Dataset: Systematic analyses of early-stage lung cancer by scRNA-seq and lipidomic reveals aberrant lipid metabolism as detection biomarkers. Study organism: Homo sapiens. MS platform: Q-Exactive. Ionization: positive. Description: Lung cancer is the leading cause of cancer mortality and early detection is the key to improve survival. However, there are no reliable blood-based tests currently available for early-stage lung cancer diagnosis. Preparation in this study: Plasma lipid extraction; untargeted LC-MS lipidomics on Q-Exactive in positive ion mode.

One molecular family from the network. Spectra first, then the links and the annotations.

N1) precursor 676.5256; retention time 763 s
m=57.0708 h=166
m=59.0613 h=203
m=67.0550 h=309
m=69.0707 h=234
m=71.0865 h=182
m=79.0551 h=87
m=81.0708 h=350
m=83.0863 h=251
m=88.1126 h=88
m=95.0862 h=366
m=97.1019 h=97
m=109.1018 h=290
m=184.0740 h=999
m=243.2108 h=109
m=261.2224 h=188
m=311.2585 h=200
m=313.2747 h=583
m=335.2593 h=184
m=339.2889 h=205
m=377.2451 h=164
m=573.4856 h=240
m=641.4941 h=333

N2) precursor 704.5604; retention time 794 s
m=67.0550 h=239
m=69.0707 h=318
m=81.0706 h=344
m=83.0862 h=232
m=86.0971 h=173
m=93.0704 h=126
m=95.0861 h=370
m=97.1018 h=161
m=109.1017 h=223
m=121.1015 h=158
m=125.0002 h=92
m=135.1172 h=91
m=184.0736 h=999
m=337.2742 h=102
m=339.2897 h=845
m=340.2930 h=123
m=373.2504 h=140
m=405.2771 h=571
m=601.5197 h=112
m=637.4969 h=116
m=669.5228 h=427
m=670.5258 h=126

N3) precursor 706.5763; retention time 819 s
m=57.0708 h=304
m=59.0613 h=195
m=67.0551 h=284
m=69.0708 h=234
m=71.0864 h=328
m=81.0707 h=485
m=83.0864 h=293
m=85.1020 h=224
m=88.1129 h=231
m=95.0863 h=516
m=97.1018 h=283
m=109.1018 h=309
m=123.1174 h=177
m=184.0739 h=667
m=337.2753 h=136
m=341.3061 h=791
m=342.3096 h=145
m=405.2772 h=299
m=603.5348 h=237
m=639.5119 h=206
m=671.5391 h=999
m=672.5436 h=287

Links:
N3 = N2 +H2 (2.0159)
N3 = N1 +C2H6 (30.0507)

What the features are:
N3: [M+H]+ of PC O-31:0, C39H80NO7P (rule-based lipid annotation).
N2: Lipid: PC O-31:1 (C39H78NO7P, [M+H]+).
N1: [M+H]+ of PC O-29:1, C37H74NO7P (rule-based lipid annotation). Only the total of carbons and double bonds is known.
